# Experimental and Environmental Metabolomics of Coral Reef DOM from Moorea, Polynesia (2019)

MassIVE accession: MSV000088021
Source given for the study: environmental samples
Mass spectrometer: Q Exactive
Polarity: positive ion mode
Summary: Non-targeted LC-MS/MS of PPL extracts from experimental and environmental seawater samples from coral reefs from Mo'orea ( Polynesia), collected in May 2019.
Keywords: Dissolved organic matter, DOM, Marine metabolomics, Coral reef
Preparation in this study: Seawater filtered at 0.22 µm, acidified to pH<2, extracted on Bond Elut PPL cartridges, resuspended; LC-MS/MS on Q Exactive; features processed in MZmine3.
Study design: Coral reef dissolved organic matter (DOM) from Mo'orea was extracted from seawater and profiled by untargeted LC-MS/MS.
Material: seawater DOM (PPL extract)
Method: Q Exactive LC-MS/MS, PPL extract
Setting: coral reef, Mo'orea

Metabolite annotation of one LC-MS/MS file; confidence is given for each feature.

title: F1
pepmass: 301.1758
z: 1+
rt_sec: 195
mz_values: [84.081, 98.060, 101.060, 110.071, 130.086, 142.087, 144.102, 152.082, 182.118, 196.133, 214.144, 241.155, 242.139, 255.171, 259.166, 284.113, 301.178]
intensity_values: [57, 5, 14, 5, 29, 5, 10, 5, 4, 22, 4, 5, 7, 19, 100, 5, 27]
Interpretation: Ion formula C14H25N2O5+; adduct and structure open. Class: Carboxylic acids and derivatives.
Peak assignments: 301.178 = C14H25N2O5+ (precursor); 259.166 = C12H23N2O4+ (C2H2O lost); 255.171 = C13H23N2O3+ (CH2O2 lost); 242.139 = C12H20NO4+ (C2H5NO lost); 241.155 = C12H21N2O3+ (C2H4O2 lost); 214.144 = C11H20NO3+ (C3H5NO2 lost); 196.133 = C11H18NO2+; 182.118 = C10H16NO2+; 144.102 = C7H14NO2+; 142.087 = C7H12NO2+; 130.086 = C6H12NO2+; 101.060 = C5H9O2+; 98.060 = C5H8NO+; 84.081 = C5H10N+

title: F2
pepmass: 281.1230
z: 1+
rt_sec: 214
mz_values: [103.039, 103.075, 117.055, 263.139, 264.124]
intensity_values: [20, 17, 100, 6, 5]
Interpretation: Likely formula C11H20O8 ([M+H]+, ion C11H21O8+). Class: Carboxylic acids and derivatives.
Possible structures for C11H20O8 [M+H]+ (probability): 0.51 COC(=O)COCCOCCOCCOCC(=O)O; 0.49 none of these
Peak assignments: 117.055 = C5H9O3+; 103.075 = C5H11O2+; 103.039 = C4H7O3+

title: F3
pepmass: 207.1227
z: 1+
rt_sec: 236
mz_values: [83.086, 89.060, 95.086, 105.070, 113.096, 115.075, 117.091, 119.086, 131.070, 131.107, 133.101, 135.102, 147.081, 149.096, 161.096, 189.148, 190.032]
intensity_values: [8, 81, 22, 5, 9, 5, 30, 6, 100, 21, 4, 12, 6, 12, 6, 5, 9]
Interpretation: Likely formula C9H18O5 ([M+H]+, ion C9H19O5+).
Peak assignments: 135.102 = C6H15O3+ (C3H4O2 lost); 131.107 = C7H15O2+ (C2H4O3 lost); 131.070 = C6H11O3+ (C3H8O2 lost); 117.091 = C6H13O2+ (C3H6O3 lost); 115.075 = C6H11O2+ (C3H8O3 lost); 113.096 = C7H13O+ (C2H6O4 lost); 105.070 = C8H9+; 95.086 = C7H11+; 89.060 = C4H9O2+; 83.086 = C6H11+

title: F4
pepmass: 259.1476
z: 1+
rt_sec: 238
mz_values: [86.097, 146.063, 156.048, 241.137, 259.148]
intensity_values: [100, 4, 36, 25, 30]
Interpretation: Likely formula C12H22N2O2S ([M+H]+, ion C12H23N2O2S+).
Peak assignments: 259.148 = C12H23N2O2S+ (precursor); 241.137 = C12H21N2OS+ (H2O lost); 156.048 = C7H10NOS+; 146.063 = C6H12NOS+; 86.097 = C5H12N+

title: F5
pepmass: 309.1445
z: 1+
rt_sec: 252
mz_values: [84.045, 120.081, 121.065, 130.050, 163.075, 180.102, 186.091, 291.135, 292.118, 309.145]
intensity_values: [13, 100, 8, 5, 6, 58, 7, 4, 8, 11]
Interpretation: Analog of Glutamylphenylalanine (NC(CCC(=O)NC(Cc1ccccc1)C(=O)O)C(=O)O); mass difference +14.0157, +CH2. Formula C15H20N2O5, [M+H]+. Treat the relationship as a lead only.
Peak assignments: 309.145 = C15H21N2O5+ (precursor); 292.118 = C15H18NO5+ (NH3 lost); 186.091 = C12H12NO+; 180.102 = C10H14NO2+; 163.075 = C10H11O2+; 130.050 = C5H8NO3+; 121.065 = C8H9O+; 120.081 = C8H10N+; 84.045 = C4H6NO+

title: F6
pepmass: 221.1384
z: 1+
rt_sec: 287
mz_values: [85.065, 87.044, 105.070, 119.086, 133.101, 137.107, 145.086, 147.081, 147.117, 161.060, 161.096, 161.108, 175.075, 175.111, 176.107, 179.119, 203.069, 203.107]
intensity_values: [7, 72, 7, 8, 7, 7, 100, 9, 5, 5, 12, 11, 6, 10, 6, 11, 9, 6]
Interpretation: Likely formula C10H20O5 ([M+H]+, ion C10H21O5+).
Peak assignments: 145.086 = C7H13O3+ (C3H8O2 lost); 119.086 = C9H11+; 105.070 = C8H9+; 87.044 = C4H7O2+; 85.065 = C5H9O+

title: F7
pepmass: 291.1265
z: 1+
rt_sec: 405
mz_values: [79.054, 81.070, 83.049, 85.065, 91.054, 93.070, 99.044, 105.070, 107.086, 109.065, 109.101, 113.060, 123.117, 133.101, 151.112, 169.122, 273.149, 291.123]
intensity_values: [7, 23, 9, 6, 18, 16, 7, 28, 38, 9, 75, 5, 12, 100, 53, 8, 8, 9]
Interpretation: Tentative composition C13H23O5S+.
Peak assignments: 291.123 = C13H23O5S+ (precursor); 169.122 = C10H17O2+; 151.112 = C10H15O+; 133.101 = C10H13+; 123.117 = C9H15+; 113.060 = C6H9O2+; 109.101 = C8H13+; 109.065 = C7H9O+; 107.086 = C8H11+; 105.070 = C8H9+; 99.044 = C5H7O2+; 93.070 = C7H9+; 91.054 = C7H7+; 85.065 = C5H9O+; 83.049 = C5H7O+; 81.070 = C6H9+; 79.054 = C6H7+

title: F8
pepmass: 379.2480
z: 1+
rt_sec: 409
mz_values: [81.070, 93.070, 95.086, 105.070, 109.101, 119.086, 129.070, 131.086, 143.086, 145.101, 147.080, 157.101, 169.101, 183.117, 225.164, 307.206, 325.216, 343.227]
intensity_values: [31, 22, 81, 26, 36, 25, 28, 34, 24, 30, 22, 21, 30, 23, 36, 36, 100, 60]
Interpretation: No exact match. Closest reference: 16,16-dimethyl Prostaglandin E2, CCCCC(C)(C)C(O)C=CC1C(O)CC(=O)C1CC=CCCCC(=O)O ([M+H]+ 381.2636), shifted by -2.0157 (-H2). That gives C22H34O5 ([M+H]+). The scaffold is a hypothesis.
Peak assignments: 343.227 = C22H31O3+ (2 H2O lost); 325.216 = C22H29O2+ (3 H2O lost); 307.206 = C22H27O+ (H8O4 lost); 183.117 = C14H15+; 169.101 = C13H13+; 157.101 = C12H13+; 147.080 = C10H11O+; 145.101 = C11H13+; 143.086 = C11H11+; 131.086 = C10H11+; 129.070 = C10H9+; 119.086 = C9H11+; 109.101 = C8H13+; 105.070 = C8H9+; 95.086 = C7H11+; 93.070 = C7H9+; 81.070 = C6H9+

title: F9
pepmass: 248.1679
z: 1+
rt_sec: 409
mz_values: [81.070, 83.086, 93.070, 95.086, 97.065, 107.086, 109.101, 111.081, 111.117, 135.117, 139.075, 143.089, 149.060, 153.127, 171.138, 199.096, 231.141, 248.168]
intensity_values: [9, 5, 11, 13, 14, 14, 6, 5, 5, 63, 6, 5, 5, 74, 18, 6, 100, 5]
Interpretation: Ion formula C12H26NO2S+; adduct and structure open.
Peak assignments: 248.168 = C12H26NO2S+ (precursor); 231.141 = C12H23O2S+ (NH3 lost); 171.138 = C10H19O2+ (C2H7NS lost); 153.127 = C10H17O+ (C2H9NOS lost); 143.089 = C8H15S+; 135.117 = C10H15+; 111.117 = C8H15+; 111.081 = C7H11O+; 109.101 = C8H13+; 107.086 = C8H11+; 97.065 = C6H9O+; 95.086 = C7H11+; 93.070 = C7H9+; 83.086 = C6H11+; 81.070 = C6H9+

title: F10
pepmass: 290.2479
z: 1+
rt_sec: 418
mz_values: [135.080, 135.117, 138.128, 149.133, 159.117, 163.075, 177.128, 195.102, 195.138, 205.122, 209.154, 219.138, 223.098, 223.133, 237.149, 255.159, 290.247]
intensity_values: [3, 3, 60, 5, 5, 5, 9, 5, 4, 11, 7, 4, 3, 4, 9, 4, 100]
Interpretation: Ion formula C19H32NO+; adduct and structure open.
Peak assignments: 290.247 = C19H32NO+ (precursor); 177.128 = C12H17O+; 159.117 = C12H15+; 149.133 = C11H17+; 138.128 = C9H16N+; 135.117 = C10H15+; 135.080 = C9H11O+

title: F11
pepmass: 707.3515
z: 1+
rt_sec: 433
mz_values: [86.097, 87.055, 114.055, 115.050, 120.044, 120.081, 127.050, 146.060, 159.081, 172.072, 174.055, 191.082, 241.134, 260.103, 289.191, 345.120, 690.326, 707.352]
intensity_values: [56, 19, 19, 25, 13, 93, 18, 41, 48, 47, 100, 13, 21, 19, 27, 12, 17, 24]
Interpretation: Likely formula C35H46N8O8 ([M+H]+, ion C35H47N8O8+).
Peak assignments: 707.352 = C35H47N8O8+ (precursor); 690.326 = C35H44N7O8+ (NH3 lost); 345.120 = C16H17N4O5+; 289.191 = C17H25N2O2+; 260.103 = C13H14N3O3+; 241.134 = C15H17N2O+; 191.082 = C10H11N2O2+; 174.055 = C10H8NO2+; 172.072 = C6H10N3O3+; 159.081 = C11H11O+; 146.060 = C9H8NO+; 127.050 = C5H7N2O2+; 120.081 = C8H10N+; 120.044 = C7H6NO+; 115.050 = C4H7N2O2+; 114.055 = C5H8NO2+; 87.055 = C3H7N2O+; 86.097 = C5H12N+

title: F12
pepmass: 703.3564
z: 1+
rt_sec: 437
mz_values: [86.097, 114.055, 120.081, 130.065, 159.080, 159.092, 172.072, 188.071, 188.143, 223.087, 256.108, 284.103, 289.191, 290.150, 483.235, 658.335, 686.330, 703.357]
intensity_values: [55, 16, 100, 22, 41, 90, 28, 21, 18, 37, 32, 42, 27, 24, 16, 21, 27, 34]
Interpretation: Likely formula C36H46N8O7 ([M+H]+, ion C36H47N8O7+). Class: Carboxylic acids and derivatives.
Peak assignments: 703.357 = C36H47N8O7+ (precursor); 686.330 = C36H44N7O7+ (NH3 lost); 658.335 = C35H44N7O6+ (CH3NO lost); 483.235 = C24H31N6O5+; 290.150 = C15H20N3O3+; 289.191 = C17H25N2O2+; 284.103 = C15H14N3O3+; 256.108 = C14H14N3O2+; 223.087 = C14H11N2O+; 188.143 = C13H18N+; 188.071 = C11H10NO2+; 172.072 = C6H10N3O3+; 159.092 = C10H11N2+; 159.080 = C11H11O+; 130.065 = C9H8N+; 120.081 = C8H10N+; 114.055 = C5H8NO2+; 86.097 = C5H12N+

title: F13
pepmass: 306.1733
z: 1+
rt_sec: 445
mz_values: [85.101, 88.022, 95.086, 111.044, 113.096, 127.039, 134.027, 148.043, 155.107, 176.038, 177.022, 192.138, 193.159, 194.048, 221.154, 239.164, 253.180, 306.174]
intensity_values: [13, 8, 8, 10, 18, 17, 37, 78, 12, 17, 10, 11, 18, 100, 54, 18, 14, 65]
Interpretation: Formula C14H27NO4S ([M+H]+), rings plus double bonds: 2. No structure assigned.
Peak assignments: 306.174 = C14H28NO4S+ (precursor); 239.164 = C14H23O3+ (H5NOS lost); 221.154 = C14H21O2+ (H7NO2S lost); 194.048 = C6H12NO4S+; 193.159 = C13H21O+; 192.138 = C12H18NO+; 177.022 = C6H9O4S+; 176.038 = C6H10NO3S+; 155.107 = C9H15O2+; 148.043 = C5H10NO2S+; 134.027 = C4H8NO2S+; 127.039 = C6H7O3+; 113.096 = C7H13O+; 111.044 = C6H7O2+; 95.086 = C7H11+; 88.022 = C3H6NS+; 85.101 = C6H13+

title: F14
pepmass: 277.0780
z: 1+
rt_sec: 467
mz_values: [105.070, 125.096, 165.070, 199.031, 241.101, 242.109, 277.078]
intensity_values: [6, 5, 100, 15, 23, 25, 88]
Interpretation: Ion formula C19H14Cl+; adduct and structure open.
Peak assignments: 277.078 = C19H14Cl+ (precursor); 242.109 = C19H14+•; 241.101 = C19H13+ (HCl lost); 199.031 = C13H8Cl+ (C6H6 lost); 165.070 = C13H9+; 105.070 = C8H9+

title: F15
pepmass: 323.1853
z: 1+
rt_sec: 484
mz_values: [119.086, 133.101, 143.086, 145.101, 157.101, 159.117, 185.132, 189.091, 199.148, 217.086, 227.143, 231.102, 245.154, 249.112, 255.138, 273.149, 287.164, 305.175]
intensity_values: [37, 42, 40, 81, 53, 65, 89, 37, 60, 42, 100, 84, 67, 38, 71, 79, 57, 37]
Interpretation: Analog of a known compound (COC(=O)C1=CC(O)C23OC1CC2(C)CCC(C(C)C)O3); mass difference +26.0157, +C2H2. Ion C18H27O5+, neutral C18H26O5. The formula is firmer than the structure.
Peak assignments: 287.164 = C18H23O3+ (2 H2O lost); 273.149 = C17H21O3+ (CH6O2 lost); 255.138 = C17H19O2+ (CH8O3 lost); 245.154 = C16H21O2+ (C2H6O3 lost); 227.143 = C16H19O+ (C2H8O4 lost); 199.148 = C15H19+; 189.091 = C12H13O2+; 185.132 = C14H17+; 159.117 = C12H15+; 157.101 = C12H13+; 145.101 = C11H13+; 143.086 = C11H11+; 133.101 = C10H13+; 119.086 = C9H11+

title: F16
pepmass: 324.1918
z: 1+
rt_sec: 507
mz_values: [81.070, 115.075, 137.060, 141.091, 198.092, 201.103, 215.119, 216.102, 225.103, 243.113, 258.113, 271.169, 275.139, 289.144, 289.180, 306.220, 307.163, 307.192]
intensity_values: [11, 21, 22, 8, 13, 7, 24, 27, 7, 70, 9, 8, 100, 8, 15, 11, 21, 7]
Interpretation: Likely formula C16H22N2O4 ([M+NH4]+, ion C16H26N3O4+).
Peak assignments: 275.139 = C15H19N2O3+ (CH7NO lost); 243.113 = C14H15N2O2+ (C2H11NO2 lost); 225.103 = C14H13N2O+ (C2H13NO3 lost); 216.102 = C13H14NO2+; 215.119 = C13H15N2O+; 198.092 = C13H12NO+; 141.091 = C8H13O2+; 137.060 = C8H9O2+; 115.075 = C6H11O2+; 81.070 = C6H9+

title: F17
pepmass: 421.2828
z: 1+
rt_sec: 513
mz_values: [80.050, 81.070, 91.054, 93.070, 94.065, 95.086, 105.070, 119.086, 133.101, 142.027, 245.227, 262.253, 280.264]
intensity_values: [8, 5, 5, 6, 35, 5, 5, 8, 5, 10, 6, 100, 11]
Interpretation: Likely formula C20H41N2O5P ([M+H]+, ion C20H42N2O5P+). Class: Organic phosphoric acids and derivatives.
Possible structures for C20H41N2O5P [M+H]+ (probability): 0.16 CCCCCCCCCC=CCCC=CC(O)C(N)COP(=O)(O)OCCN (in silico); 0.84 none of these
Peak assignments: 280.264 = C18H34NO+; 262.253 = C18H32N+; 245.227 = C18H29+; 142.027 = C2H9NO4P+; 133.101 = C10H13+; 119.086 = C9H11+; 105.070 = C8H9+; 95.086 = C7H11+; 94.065 = C6H8N+; 93.070 = C7H9+; 91.054 = C7H7+; 81.070 = C6H9+; 80.050 = C5H6N+

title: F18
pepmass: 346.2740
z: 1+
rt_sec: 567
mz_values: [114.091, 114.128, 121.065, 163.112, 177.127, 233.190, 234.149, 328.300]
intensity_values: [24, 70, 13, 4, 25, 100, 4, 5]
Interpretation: Ion formula C22H36NO2+; adduct and structure open.
Peak assignments: 234.149 = C14H20NO2+; 233.190 = C16H25O+; 177.127 = C12H17O+; 163.112 = C11H15O+; 121.065 = C8H9O+; 114.128 = C7H16N+; 114.091 = C6H12NO+

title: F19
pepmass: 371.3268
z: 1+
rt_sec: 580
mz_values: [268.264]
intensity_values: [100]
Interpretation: Ion formula C21H43N2O3+; adduct and structure open.
Peak assignments: 268.264 = C17H34NO+

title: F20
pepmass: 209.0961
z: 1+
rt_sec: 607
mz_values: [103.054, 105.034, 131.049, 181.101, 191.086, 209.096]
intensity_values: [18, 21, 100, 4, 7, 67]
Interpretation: Chalcone, C15H12O, [M+H]+, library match (level 2). SMILES c1ccccc1C(=O)C=Cc1ccccc1 Regioisomers cannot be ruled out by MS2. Belongs to Phenylpropanoids and polyketides / Linear 1,3-diarylpropanoids.
Peak assignments: 209.096 = C15H13O+ (precursor); 191.086 = C15H11+ (H2O lost); 181.101 = C14H13+ (CO lost); 131.049 = C9H7O+ (C6H6 lost); 105.034 = C7H5O+ benzoyl; 103.054 = C8H7+ (*C=Cc1ccccc1)
